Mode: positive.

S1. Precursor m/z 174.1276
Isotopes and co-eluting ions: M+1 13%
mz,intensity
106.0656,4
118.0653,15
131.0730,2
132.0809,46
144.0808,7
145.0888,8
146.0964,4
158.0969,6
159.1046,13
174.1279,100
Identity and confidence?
Neutral formula C12H15N ([M+H]+); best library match 2,2,4-Trimethyl-1,2-dihydroquinoline, SMILES CC1=CC(C)(C)Nc2ccccc21. No standard was run, so an isomer is possible. Belongs to Organoheterocyclic compounds / Quinolines and derivatives. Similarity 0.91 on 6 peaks. Observed at 10.4 min. CE 30.
Peak assignments: 118.0653 C8H8N+ (loss of C4H8); 132.0809 C9H10N+ (loss of C3H6); 144.0808 C10H10N+ (loss of C2H6); 145.0888 C10H11N+•; 158.0969 C11H12N+ (loss of CH4); 159.1046 C11H13N+•; 174.1279 C12H16N+ (precursor)

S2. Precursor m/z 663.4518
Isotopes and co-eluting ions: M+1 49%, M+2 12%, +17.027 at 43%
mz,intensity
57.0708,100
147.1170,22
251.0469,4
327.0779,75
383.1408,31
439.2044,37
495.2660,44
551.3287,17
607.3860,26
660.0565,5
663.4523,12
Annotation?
No annotation. Observed at 10.4 min. CE 30.

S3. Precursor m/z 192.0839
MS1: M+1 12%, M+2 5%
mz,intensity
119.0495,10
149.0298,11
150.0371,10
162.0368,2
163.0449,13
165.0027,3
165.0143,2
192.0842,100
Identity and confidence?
The ion is C11H14NS+. Observed at 10.4 min. CE 30.
Peak assignments: 149.0298 C8H7NS+•; 150.0371 C8H8NS+ (loss of C3H6); 163.0449 C9H9NS+•; 192.0842 C11H14NS+ (precursor)

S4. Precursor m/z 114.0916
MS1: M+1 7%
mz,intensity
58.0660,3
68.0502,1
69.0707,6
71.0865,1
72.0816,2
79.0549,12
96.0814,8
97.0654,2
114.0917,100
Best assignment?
Neutral formula C6H11NO ([M+H]+); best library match Caprolactam, SMILES C1CCCCNC1=O. Alternative with the same formula: Cyclohexanone oxime (ON=C1CCCCC1). (Organoheterocyclic compounds / Lactams). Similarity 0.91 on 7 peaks. Observed at 10.4 min. CE 30.
Peak assignments: 68.0502 C4H6N+ (loss of C2H6O); 69.0707 C5H9+ (loss of CH3NO); 71.0865 C5H11+ (loss of HNCO); 72.0816 C4H10N+ (loss of C2H2O); 79.0549 C6H7+ (loss of H2O + NH3); 96.0814 C6H10N+ (loss of H2O); 97.0654 C6H9O+ (loss of NH3); 114.0917 C6H12NO+ (precursor)

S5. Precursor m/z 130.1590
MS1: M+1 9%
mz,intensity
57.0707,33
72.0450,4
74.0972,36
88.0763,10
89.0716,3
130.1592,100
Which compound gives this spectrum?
The ion is C8H20N+. Class: Organonitrogen compounds. Observed at 10.4 min. CE 30.
Peak assignments: 57.0707 C4H9+ (loss of C4H11N); 74.0972 C4H12N+ (loss of C4H8); 130.1592 C8H20N+ (precursor)

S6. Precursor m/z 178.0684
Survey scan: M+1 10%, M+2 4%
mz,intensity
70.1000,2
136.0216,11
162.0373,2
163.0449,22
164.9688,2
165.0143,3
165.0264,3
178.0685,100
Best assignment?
C10H12NS+; most likely C10H11NS as [M+H]+. No structure assigned. Observed at 10.4 min. CE 30.
Ranked candidates for C10H11NS [M+H]+: 2-propan-2-yl-1,3-benzothiazole, CC(C)c1nc2ccccc2s1 (0.07); 2-propan-2-ylthieno[2,3-b]pyridine, CC(C)c1cc2cccnc2s1 (0.04); something else (0.89)
Peak assignments: 136.0216 C7H6NS+ (loss of C3H6); 162.0373 C9H8NS+ (loss of CH4); 163.0449 C9H9NS+•; 178.0685 C10H12NS+ (precursor)

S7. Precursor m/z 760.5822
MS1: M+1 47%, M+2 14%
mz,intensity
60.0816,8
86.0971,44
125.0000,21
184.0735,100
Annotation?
[M+H]+ of PC 34:1, C42H82NO8P (rule-based lipid annotation). Sum composition; the individual chains are not resolved. Observed at 10.4 min. CE 30.
Peak assignments: 60.0816 C3H10N+; 86.0971 C5H12N+; 125.0000 C2H6O4P+; 184.0735 C5H15NO4P+

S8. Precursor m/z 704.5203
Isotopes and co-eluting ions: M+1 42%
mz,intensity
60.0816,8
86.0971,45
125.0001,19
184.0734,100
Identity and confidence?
Lipid: PC 30:1 (C38H74NO8P, [M+H]+). Sum composition; the individual chains are not resolved. Observed at 10.4 min. CE 30.
Peak assignments: 60.0816 C3H10N+; 86.0971 C5H12N+; 125.0001 C2H6O4P+; 184.0734 C5H15NO4P+

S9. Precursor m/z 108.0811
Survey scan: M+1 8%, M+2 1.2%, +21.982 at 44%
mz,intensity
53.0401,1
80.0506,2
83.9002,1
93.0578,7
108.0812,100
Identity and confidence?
C7H10N+; most likely C7H9N as [M+H]+. No structure assigned. Observed at 10.5 min. CE 30.
Ranked candidates for C7H9N [M+H]+: 3-ethylpyridine, CCc1cccnc1 (0.08); 4-Methylaniline, Cc1ccc(N)cc1 (0.08); 2-ethylpyridine, CCc1ccccn1 (0.05); 4-ethylpyridine, CCc1ccncc1 (0.03); something else (0.76)
Peak assignments: 80.0506 C5H6N+ (loss of C2H4); 93.0578 C6H7N+•; 108.0812 C7H10N+ (precursor)

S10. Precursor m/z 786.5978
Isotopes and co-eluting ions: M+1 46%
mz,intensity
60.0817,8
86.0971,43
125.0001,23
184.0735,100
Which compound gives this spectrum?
phosphatidylcholine; PC 36:2; C44H84NO8P; [M+H]+. Only the total of carbons and double bonds is known. Observed at 10.5 min. CE 30.
Peak assignments: 60.0817 C3H10N+; 86.0971 C5H12N+; 125.0001 C2H6O4P+; 184.0735 C5H15NO4P+

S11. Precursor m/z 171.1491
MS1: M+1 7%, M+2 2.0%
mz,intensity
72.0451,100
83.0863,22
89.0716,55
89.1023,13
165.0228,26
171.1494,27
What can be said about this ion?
C9H19N2O+; most likely C9H18N2O as [M+H]+. No structure assigned. Observed at 10.5 min. CE 30.
Ranked candidates for C9H18N2O [M+H]+: 3-Cyclohexyl-1,1-dimethylurea, CN(C)C(=O)NC1CCCCC1 (0.49); something else (0.51)
Peak assignments: 72.0451 C3H6NO+ (loss of C6H13N); 83.0863 C6H11+ (loss of C3H8N2O); 89.0716 C3H9N2O+ (loss of C6H10); 171.1494 C9H19N2O+ (precursor)

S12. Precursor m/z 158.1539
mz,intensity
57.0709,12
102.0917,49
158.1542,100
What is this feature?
C9H20NO+; most likely C9H19NO as [M+H]+. No structure assigned. Observed at 10.5 min. CE 30.
Peak assignments: 57.0709 C4H9+; 102.0917 C5H12NO+ (loss of C4H8); 158.1542 C9H20NO+ (precursor)

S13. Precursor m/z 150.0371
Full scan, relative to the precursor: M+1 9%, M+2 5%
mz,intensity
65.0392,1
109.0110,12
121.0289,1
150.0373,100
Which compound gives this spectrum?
The ion is C8H8NS+. Class: Benzothiazoles. Observed at 10.5 min. CE 30.
Peak assignments: 65.0392 C5H5+ (loss of C3H3NS); 109.0110 C6H5S+ (loss of C2H3N); 150.0373 C8H8NS+ (precursor)

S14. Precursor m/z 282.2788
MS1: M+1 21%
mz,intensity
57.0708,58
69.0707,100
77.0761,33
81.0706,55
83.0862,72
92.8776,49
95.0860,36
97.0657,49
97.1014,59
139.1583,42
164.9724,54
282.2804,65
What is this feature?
The ion is C18H36NO+. Observed at 10.5 min. CE 30.
Peak assignments: 57.0708 C4H9+; 69.0707 C5H9+; 81.0706 C6H9+; 83.0862 C6H11+; 95.0860 C7H11+; 97.0657 C6H9O+; 97.1014 C7H13+; 282.2804 C18H36NO+ (precursor)

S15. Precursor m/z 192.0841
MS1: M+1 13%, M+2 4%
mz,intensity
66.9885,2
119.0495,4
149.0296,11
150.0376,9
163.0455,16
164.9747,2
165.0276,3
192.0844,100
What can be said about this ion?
The ion is C11H14NS+. Observed at 10.5 min. CE 30.
Peak assignments: 149.0296 C8H7NS+•; 150.0376 C8H8NS+ (loss of C3H6); 163.0455 C9H9NS+•; 192.0844 C11H14NS+ (precursor)

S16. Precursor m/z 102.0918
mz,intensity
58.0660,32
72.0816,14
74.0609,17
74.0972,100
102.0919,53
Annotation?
The ion is C5H12NO+. Observed at 10.5 min. CE 30.
Peak assignments: 58.0660 C3H8N+ (loss of C2H4O); 72.0816 C4H10N+ (loss of CH2O); 74.0609 C3H8NO+ (loss of C2H4); 74.0972 C4H12N+ (loss of CO); 102.0919 C5H12NO+ (precursor)

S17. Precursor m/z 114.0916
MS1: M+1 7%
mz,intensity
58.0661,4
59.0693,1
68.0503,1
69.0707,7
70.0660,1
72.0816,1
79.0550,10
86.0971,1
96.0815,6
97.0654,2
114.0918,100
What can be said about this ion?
Putatively Caprolactam (C6H11NO, [M+H]+): O=C1CCCCCN1 Could also be Cyclohexanone oxime (ON=C1CCCCC1). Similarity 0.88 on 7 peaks. Observed at 10.5 min. CE 30.
Peak assignments: 68.0503 C4H6N+ (loss of C2H6O); 69.0707 C5H9+ (loss of CH3NO); 72.0816 C4H10N+ (loss of C2H2O); 79.0550 C6H7+ (loss of H2O + NH3); 86.0971 C5H12N+ (loss of CO); 96.0815 C6H10N+ (loss of H2O); 97.0654 C6H9O+ (loss of NH3); 114.0918 C6H12NO+ (precursor)

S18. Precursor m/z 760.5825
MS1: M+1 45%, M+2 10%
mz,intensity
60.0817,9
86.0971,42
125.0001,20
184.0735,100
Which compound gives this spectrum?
phosphatidylcholine; PC 34:1; C42H82NO8P; [M+H]+. Only the total of carbons and double bonds is known. Observed at 10.5 min. CE 30.
Peak assignments: 60.0817 C3H10N+; 86.0971 C5H12N+; 125.0001 C2H6O4P+; 184.0735 C5H15NO4P+

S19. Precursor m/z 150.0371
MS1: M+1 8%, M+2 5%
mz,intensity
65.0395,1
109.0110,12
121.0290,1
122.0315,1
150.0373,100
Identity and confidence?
The ion is C8H8NS+. Class: Benzothiazoles. Observed at 10.6 min. CE 30.
Peak assignments: 65.0395 C5H5+ (loss of C3H3NS); 109.0110 C6H5S+ (loss of C2H3N); 150.0373 C8H8NS+ (precursor)

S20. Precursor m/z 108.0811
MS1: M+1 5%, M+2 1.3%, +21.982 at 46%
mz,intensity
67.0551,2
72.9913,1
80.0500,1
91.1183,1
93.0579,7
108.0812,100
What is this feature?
The ion is C7H10N+. Observed at 10.6 min. CE 30.
Peak assignments: 67.0551 C5H7+ (loss of C2H3N); 80.0500 C5H6N+ (loss of C2H4); 93.0579 C6H7N+•; 108.0812 C7H10N+ (precursor)

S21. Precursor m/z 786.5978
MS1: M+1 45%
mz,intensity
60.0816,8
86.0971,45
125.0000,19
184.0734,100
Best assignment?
Fragments are those of a phosphatidylcholine. Mass fits PC 36:2, C44H84NO8P, as [M+H]+. Only the total of carbons and double bonds is known. Observed at 10.6 min. CE 30.
Peak assignments: 60.0816 C3H10N+; 86.0971 C5H12N+; 125.0000 C2H6O4P+; 184.0734 C5H15NO4P+

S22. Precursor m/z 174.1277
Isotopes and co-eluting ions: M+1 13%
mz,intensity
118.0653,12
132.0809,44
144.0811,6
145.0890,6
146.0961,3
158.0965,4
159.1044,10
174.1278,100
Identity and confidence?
[M+H]+ of 2,2,4-Trimethyl-1,2-dihydroquinoline (C12H15N); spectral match. CC1=CC(C)(C)Nc2ccccc21. (Quinolines and derivatives). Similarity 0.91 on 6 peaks. Observed at 10.6 min. CE 30.
Peak assignments: 118.0653 C8H8N+ (loss of C4H8); 132.0809 C9H10N+ (loss of C3H6); 144.0811 C10H10N+ (loss of C2H6); 145.0890 C10H11N+•; 158.0965 C11H12N+ (loss of CH4); 159.1044 C11H13N+•; 174.1278 C12H16N+ (precursor)

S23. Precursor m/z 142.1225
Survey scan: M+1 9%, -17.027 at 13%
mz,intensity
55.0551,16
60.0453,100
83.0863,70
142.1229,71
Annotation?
C8H16NO+; most likely C8H15NO as [M+H]+. No structure assigned. Observed at 10.6 min. CE 30.
Ranked candidates for C8H15NO [M+H]+: N-Cyclohexylacetamide, CC(=O)NC1CCCCC1 (0.47); something else (0.53)
Peak assignments: 55.0551 C4H7+ (loss of C4H9NO); 60.0453 C2H6NO+ (loss of C6H10); 83.0863 C6H11+ (loss of C2H5NO); 142.1229 C8H16NO+ (precursor)

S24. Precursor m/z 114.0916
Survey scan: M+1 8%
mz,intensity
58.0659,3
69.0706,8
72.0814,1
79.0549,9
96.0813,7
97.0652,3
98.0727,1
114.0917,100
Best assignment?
The ion is C6H12NO+. Observed at 10.6 min. CE 30.
Peak assignments: 58.0659 C3H8N+ (loss of C3H4O); 69.0706 C5H9+ (loss of CH3NO); 72.0814 C4H10N+ (loss of C2H2O); 79.0549 C6H7+ (loss of H2O + NH3); 96.0813 C6H10N+ (loss of H2O); 97.0652 C6H9O+ (loss of NH3); 114.0917 C6H12NO+ (precursor)

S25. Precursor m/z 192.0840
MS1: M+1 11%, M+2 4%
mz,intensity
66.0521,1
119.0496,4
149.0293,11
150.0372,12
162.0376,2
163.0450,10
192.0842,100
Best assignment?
The ion is C11H14NS+. Observed at 10.6 min. CE 30.
Peak assignments: 149.0293 C8H7NS+•; 150.0372 C8H8NS+ (loss of C3H6); 162.0376 C9H8NS+ (loss of C2H6); 163.0450 C9H9NS+•; 192.0842 C11H14NS+ (precursor)

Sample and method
Organism: Homo sapiens
Acquired on: Thermo Q Exactive Orbitrap
Treatment: normoxia (control)
Strain: T24 bladder cancer cell line
Time: 24 h
Method: positive mode, reversed phase
Material: cultured cells
Sample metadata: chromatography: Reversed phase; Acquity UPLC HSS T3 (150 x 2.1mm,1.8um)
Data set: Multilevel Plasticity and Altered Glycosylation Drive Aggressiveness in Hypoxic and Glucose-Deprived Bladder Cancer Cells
